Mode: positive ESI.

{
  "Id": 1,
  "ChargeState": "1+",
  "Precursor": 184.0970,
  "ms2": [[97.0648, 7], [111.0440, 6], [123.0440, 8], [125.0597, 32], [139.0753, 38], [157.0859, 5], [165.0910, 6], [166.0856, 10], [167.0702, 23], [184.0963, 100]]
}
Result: Ion formula C9H14NO3+; adduct and structure open. Estimated probability 1.00. RT 7.6 min.
Peaks: 184.0963 C9H14NO3+ (precursor); 167.0702 C9H11O3+ (loss of NH3); 166.0856 C9H12NO2+ (loss of H2O); 157.0859 C8H13O3+ (loss of HCN); 139.0753 C8H11O2+ (loss of CH3NO); 125.0597 C7H9O2+ (loss of C2H5NO); 123.0440 C7H7O2+ (loss of C2H7NO); 111.0440 C6H7O2+ (loss of C3H7NO); 97.0648 C6H9O+ (loss of C3H5NO2)

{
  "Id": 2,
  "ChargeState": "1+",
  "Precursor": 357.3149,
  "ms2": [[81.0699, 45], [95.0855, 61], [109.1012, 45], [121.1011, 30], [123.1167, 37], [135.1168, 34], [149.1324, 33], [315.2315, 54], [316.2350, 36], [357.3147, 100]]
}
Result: Ion formula C25H41O+; adduct and structure open. Estimated probability 0.98. RT 7.9 min.
Peaks: 357.3147 C25H41O+ (precursor); 149.1324 C11H17+; 135.1168 C10H15+; 123.1167 C9H15+; 121.1011 C9H13+; 109.1012 C8H13+; 95.0855 C7H11+; 81.0699 C6H9+

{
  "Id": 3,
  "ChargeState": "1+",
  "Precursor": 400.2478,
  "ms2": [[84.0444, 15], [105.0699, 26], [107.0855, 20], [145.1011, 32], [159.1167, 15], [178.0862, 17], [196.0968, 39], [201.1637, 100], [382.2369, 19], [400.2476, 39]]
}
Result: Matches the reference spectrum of Altersetin. Formula C24H33NO4, ion [M+H]+, structure CC=CC=CC1C=CC2CC(C)CCC2C1(C)C(O)=C1C(=O)C(C(C)O)N=C1O. The isomer CC=CC=CC1C=CC2CC(C)CCC2C1(C)C(=O)c1c(O)[nH]c(C(C)O)c1O fits about as well. Compound class: Pyrrolines. RT 7.7 min.
Peaks: 400.2476 C24H34NO4+ (precursor); 382.2369 C24H32NO3+ (loss of H2O); 201.1637 C15H21+; 196.0968 C10H14NO3+; 178.0862 C10H12NO2+; 159.1167 C12H15+; 145.1011 C11H13+; 107.0855 C8H11+; 105.0699 C8H9+; 84.0444 C4H6NO+

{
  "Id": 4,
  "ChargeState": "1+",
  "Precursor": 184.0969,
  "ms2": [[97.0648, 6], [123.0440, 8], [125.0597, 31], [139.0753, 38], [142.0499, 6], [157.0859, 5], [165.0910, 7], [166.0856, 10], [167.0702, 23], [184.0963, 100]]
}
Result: Likely formula C9H13NO3 ([M+H]+, ion C9H14NO3+). Estimated probability 0.92. RT 7.8 min.
Chance of each structure for C9H13NO3 [M+H]+: 3-Aipta, CC(=O)C1=C(O)C(C(C)C)NC1=O, p=0.20; something else, p=0.80
Peaks: 184.0963 C9H14NO3+ (precursor); 167.0702 C9H11O3+ (loss of NH3); 166.0856 C9H12NO2+ (loss of H2O); 157.0859 C8H13O3+ (loss of HCN); 142.0499 C6H8NO3+ (loss of C3H6); 139.0753 C8H11O2+ (loss of CH3NO); 125.0597 C7H9O2+ (loss of C2H5NO); 123.0440 C7H7O2+ (loss of C2H7NO); 97.0648 C6H9O+ (loss of C3H5NO2)

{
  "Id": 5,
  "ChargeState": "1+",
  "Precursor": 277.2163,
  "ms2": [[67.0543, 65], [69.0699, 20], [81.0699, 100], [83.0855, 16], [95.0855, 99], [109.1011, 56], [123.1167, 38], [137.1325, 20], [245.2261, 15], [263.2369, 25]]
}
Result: Ion formula C18H29O2+; adduct and structure open. Class: Fatty Acyls. Estimated probability 1.00. RT 7.8 min.
Peaks: 137.1325 C10H17+; 123.1167 C9H15+; 109.1011 C8H13+; 95.0855 C7H11+; 83.0855 C6H11+; 81.0699 C6H9+; 69.0699 C5H9+; 67.0543 C5H7+

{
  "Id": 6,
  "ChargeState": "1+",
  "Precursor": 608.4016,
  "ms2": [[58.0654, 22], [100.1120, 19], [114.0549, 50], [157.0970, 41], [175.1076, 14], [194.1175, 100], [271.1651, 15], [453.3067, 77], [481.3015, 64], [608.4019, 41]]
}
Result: Likely formula C31H53N5O7 ([M+H]+, ion C31H54N5O7+). Class: Peptidomimetics. Estimated probability 1.00. RT 7.7 min.
Chance of each structure for C31H53N5O7 [M+H]+: CCC(C)C1NC(=O)C2CCCN2C(=O)C(C(C)CC)OC(=O)CCNC(=O)C(C)N(C)C(=O)C(C(C)CC)N(C)C1=O, p=0.07; CCC(C)C1N=C(O)C2CCCN2C(=O)C(CC(C)C)OC(=O)CCN=C(O)C(C)N(C)C(=O)C(C(C)CC)N(C)C1=O, p=0.06; something else, p=0.87
Peaks: 608.4019 C31H54N5O7+ (precursor); 481.3015 C24H41N4O6+; 453.3067 C23H41N4O5+; 271.1651 C13H23N2O4+; 194.1175 C11H16NO2+; 175.1076 C7H15N2O3+; 157.0970 C7H13N2O2+; 114.0549 C5H8NO2+; 100.1120 C6H14N+; 58.0654 C3H8N+

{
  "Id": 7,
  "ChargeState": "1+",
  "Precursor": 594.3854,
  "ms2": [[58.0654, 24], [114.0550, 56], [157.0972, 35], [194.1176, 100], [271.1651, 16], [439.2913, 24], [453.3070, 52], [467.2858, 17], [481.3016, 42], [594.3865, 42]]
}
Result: Likely formula C30H51N5O7 ([M+H]+, ion C30H52N5O7+). Class: Peptidomimetics. Estimated probability 0.99. RT 7.8 min.
Chance of each structure for C30H51N5O7 [M+H]+: Destruxin B, CCC(C)C1N=C(O)C2CCCN2C(=O)C(CC(C)C)OC(=O)CCN=C(O)C(C)N(C)C(=O)C(C(C)C)N(C)C1=O, p=0.10; Bursaphelocide-B, CCC(C)C1N=C(O)C2CCCN2C(=O)C(C(C)CC)OC(=O)CCN=C(O)C(C)N(C)C(=O)C(C(C)C)N(C)C1=O, p=0.05; something else, p=0.85
Peaks: 594.3865 C30H52N5O7+ (precursor); 481.3016 C24H41N4O6+; 467.2858 C23H39N4O6+; 453.3070 C23H41N4O5+; 439.2913 C22H39N4O5+; 271.1651 C13H23N2O4+; 194.1176 C11H16NO2+; 157.0972 C7H13N2O2+; 114.0550 C5H8NO2+; 58.0654 C3H8N+

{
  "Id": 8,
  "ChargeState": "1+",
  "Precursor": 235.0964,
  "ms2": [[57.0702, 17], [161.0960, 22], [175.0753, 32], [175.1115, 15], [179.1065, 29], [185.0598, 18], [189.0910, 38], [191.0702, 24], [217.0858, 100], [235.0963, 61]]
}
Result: Likely formula C13H14O4 ([M+H]+, ion C13H15O4+). Estimated probability 0.82. RT 7.7 min.
Peaks: 235.0963 C13H15O4+ (precursor); 217.0858 C13H13O3+ (loss of H2O); 191.0702 C11H11O3+ (loss of C2H4O); 189.0910 C12H13O2+ (loss of CH2O2); 185.0598 C12H9O2+ (loss of CH6O2); 179.1065 C11H15O2+ (loss of C2O2); 175.0753 C11H11O2+ (loss of C2H4O2); 161.0960 C11H13O+ (loss of C2H2O3); 57.0702 C4H9+

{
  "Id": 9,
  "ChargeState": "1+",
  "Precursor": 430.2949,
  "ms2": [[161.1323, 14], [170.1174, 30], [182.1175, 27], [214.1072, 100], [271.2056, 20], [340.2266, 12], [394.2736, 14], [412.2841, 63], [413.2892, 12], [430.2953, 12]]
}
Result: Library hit: CCC(C)c1c(O)c(C(=O)C2C3C(C)CC(C)CC3C=CC2C2(C)OC2C)c(O)n1C; C26H39NO4; [M+H]+. No standard was run, so an isomer is possible. RT 7.8 min.
Peaks: 430.2953 C26H40NO4+ (precursor); 412.2841 C26H38NO3+ (loss of H2O); 394.2736 C26H36NO2+ (loss of 2 H2O); 340.2266 C22H30NO2+ (loss of C4H10O2); 214.1072 C10H16NO4+; 182.1175 C10H16NO2+; 170.1174 C9H16NO2+ from *c1c(O)c(C(C)CC)n(C)c1O; 161.1323 C12H17+

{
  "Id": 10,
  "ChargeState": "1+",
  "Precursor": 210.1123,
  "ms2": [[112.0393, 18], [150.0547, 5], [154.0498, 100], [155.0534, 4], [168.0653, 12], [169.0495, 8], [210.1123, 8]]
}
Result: Likely formula C11H15NO3 ([M+H]+, ion C11H16NO3+). Estimated probability 0.88. RT 7.8 min.
Peaks: 210.1123 C11H16NO3+ (precursor); 168.0653 C8H10NO3+ (loss of C3H6); 154.0498 C7H8NO3+ (loss of C4H8); 150.0547 C8H8NO2+ (loss of C3H8O); 112.0393 C5H6NO2+ (loss of C6H10O)

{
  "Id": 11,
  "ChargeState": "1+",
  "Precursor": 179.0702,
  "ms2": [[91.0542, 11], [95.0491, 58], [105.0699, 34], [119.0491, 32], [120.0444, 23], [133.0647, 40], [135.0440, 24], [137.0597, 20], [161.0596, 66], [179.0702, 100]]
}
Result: Likely formula C10H10O3 ([M+H]+, ion C10H11O3+). Estimated probability 0.86. RT 7.7 min.
Peaks: 179.0702 C10H11O3+ (precursor); 161.0596 C10H9O2+ (loss of H2O); 137.0597 C8H9O2+ (loss of C2H2O); 135.0440 C8H7O2+ (loss of C2H4O); 133.0647 C9H9O+ (loss of CH2O2); 119.0491 C8H7O+ (loss of C2H4O2); 105.0699 C8H9+ (loss of C2H2O3); 95.0491 C6H7O+ (loss of C4H4O2); 91.0542 C7H7+ (loss of C3H4O3)

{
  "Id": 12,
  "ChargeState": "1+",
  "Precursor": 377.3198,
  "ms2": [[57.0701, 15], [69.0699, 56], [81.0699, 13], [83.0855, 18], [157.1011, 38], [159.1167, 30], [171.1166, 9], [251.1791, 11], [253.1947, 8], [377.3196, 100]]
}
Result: Ion formula C28H41+; adduct and structure open. Estimated probability 0.99. RT 7.7 min.
Chance of each structure for C28H44O2 [M+H-2H2O]+: CC1=C(C=CC2=CCCC3(C)C2CCC3C(C)C=CC(C)C(C)C)CC(O)CC1O, p=0.06; CC(C)C(C)C=CC(C)C1CCC2C3=C(CCC21C)C1(C)CCC(O)CC1(O)C=C3 (in silico), p=0.05; something else, p=0.89
Peaks: 377.3196 C28H41+ (precursor); 253.1947 C19H25+; 251.1791 C19H23+; 171.1166 C13H15+; 159.1167 C12H15+; 157.1011 C12H13+; 83.0855 C6H11+; 81.0699 C6H9+; 69.0699 C5H9+; 57.0701 C4H9+

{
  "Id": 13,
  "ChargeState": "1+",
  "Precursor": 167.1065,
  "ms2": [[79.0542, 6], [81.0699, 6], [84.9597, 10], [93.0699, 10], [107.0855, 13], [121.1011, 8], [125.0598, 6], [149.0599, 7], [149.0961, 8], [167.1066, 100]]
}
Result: Ion formula C10H15O2+; adduct and structure open. Estimated probability 1.00. RT 7.9 min.
Peaks: 167.1066 C10H15O2+ (precursor); 149.0961 C10H13O+ (loss of H2O); 125.0598 C7H9O2+ (loss of C3H6); 121.1011 C9H13+ (loss of CH2O2); 107.0855 C8H11+ (loss of C2H4O2); 93.0699 C7H9+ (loss of C3H6O2); 81.0699 C6H9+ (loss of C4H6O2); 79.0542 C6H7+ (loss of C4H8O2)

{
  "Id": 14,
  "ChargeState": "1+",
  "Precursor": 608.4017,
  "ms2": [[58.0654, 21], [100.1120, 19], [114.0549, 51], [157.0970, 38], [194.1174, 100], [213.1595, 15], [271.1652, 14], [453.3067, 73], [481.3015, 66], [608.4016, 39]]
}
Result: Likely formula C31H53N5O7 ([M+H]+, ion C31H54N5O7+). Class: Peptidomimetics. Estimated probability 1.00. RT 7.8 min.
Chance of each structure for C31H53N5O7 [M+H]+: CCC(C)C1NC(=O)C2CCCN2C(=O)C(C(C)CC)OC(=O)CCNC(=O)C(C)N(C)C(=O)C(C(C)CC)N(C)C1=O, p=0.07; CCC(C)C1N=C(O)C2CCCN2C(=O)C(CC(C)C)OC(=O)CCN=C(O)C(C)N(C)C(=O)C(C(C)CC)N(C)C1=O, p=0.06; something else, p=0.87
Peaks: 608.4016 C31H54N5O7+ (precursor); 481.3015 C24H41N4O6+; 453.3067 C23H41N4O5+; 271.1652 C13H23N2O4+; 213.1595 C11H21N2O2+; 194.1174 C11H16NO2+; 157.0970 C7H13N2O2+; 114.0549 C5H8NO2+; 100.1120 C6H14N+; 58.0654 C3H8N+

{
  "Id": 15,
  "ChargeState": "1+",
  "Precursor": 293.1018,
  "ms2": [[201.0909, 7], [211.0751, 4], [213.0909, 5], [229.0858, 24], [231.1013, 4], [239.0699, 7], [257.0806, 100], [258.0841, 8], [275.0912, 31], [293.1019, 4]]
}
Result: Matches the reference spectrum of Altenuene. Formula C15H16O6, ion [M+H]+, structure O1C(=O)c2c(O)cc(OC)cc2C2=CC(O)C(O)CC12C. Class: Benzopyrans. RT 7.7 min.
Peaks: 293.1019 C15H17O6+ (precursor); 275.0912 C15H15O5+ (loss of H2O); 257.0806 C15H13O4+ (loss of 2 H2O); 239.0699 C15H11O3+ (loss of 3 H2O); 231.1013 C14H15O3+ (loss of CH2O3); 229.0858 C14H13O3+ (loss of CH2O2 + H2O); 213.0909 C14H13O2+ (loss of CH4O4); 211.0751 C14H11O2+ (loss of CH6O4); 201.0909 C13H13O2+ (loss of C2H4O4)

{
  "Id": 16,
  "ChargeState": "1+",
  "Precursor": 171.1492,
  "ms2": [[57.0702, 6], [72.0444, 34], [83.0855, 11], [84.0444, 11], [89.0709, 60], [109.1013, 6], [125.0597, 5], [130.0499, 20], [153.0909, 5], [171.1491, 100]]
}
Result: Likely formula C9H18N2O ([M+H]+, ion C9H19N2O+). Estimated probability 0.94. RT 7.8 min.
Chance of each structure for C9H18N2O [M+H]+: 3-Cyclohexyl-1,1-dimethylurea, CN(C)C(=O)NC1CCCCC1, p=0.14; something else, p=0.86
Peaks: 171.1491 C9H19N2O+ (precursor); 109.1013 C8H13+ (loss of CH6N2O); 89.0709 C3H9N2O+ (loss of C6H10); 84.0444 C4H6NO+ (loss of C5H13N); 83.0855 C6H11+ (loss of C3H8N2O); 72.0444 C3H6NO+ (loss of C6H13N); 57.0702 C4H9+

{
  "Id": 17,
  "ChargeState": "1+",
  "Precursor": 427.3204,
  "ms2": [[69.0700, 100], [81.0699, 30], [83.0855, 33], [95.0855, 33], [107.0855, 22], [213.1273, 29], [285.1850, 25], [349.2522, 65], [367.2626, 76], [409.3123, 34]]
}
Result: Ion formula C28H43O3+; adduct and structure open. Estimated probability 1.00. RT 7.9 min.
Peaks: 367.2626 C25H35O2+ (loss of C3H8O); 349.2522 C25H33O+ (loss of C3H10O2); 285.1850 C19H25O2+; 213.1273 C15H17O+; 107.0855 C8H11+; 95.0855 C7H11+; 83.0855 C6H11+; 81.0699 C6H9+; 69.0700 C5H9+

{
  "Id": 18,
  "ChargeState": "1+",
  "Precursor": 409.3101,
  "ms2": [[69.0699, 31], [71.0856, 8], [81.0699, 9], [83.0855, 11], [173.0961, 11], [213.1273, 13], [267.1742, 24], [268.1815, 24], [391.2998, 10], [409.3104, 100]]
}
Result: Best ion formula, uncertain: C28H41O2+. Class: Steroids and steroid derivatives. Estimated probability 0.81. RT 7.9 min.
Peaks: 409.3104 C28H41O2+ (precursor); 391.2998 C28H39O+ (loss of H2O); 268.1815 C19H24O+•; 267.1742 C19H23O+; 213.1273 C15H17O+; 173.0961 C12H13O+; 83.0855 C6H11+; 81.0699 C6H9+; 71.0856 C5H11+; 69.0699 C5H9+

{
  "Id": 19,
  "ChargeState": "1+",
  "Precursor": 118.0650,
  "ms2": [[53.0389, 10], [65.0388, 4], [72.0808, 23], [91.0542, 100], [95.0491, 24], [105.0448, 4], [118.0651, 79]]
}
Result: Ion formula C8H8N+; adduct and structure open. Estimated probability 1.00. RT 7.8 min.
Peaks: 118.0651 C8H8N+ (precursor); 91.0542 C7H7+ (loss of HCN); 65.0388 C5H5+ (loss of C3H3N); 53.0389 C4H5+ (loss of C4H3N)

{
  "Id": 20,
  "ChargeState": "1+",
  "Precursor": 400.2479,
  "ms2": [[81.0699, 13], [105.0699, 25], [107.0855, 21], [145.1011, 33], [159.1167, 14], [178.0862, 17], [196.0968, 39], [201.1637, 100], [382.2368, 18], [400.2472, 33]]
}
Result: [M+H]+ of C24H33NO4. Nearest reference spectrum Altersetin, CC=CC=CC1C=CC2CC(C)CCC2C1(C)C(O)=C1C(=O)C(C(C)O)N=C1O; the fit is partial, so an isomer is as likely. The isomer CC=CC=CC1C=CC2CC(C)CCC2C1(C)C(=O)c1c(O)[nH]c(C(C)O)c1O fits about as well. Class: Organoheterocyclic compounds > Pyrrolines. RT 7.9 min.
Peaks: 400.2472 C24H34NO4+ (precursor); 382.2368 C24H32NO3+ (loss of H2O); 201.1637 C15H21+; 196.0968 C10H14NO3+; 178.0862 C10H12NO2+; 159.1167 C12H15+; 145.1011 C11H13+; 107.0855 C8H11+; 105.0699 C8H9+; 81.0699 C6H9+

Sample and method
Source: Alternaria
MS platform: Q Exactive
Sample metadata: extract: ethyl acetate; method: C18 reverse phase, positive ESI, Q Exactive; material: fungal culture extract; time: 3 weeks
Study: Chemical and Genetic Fungal Diversity
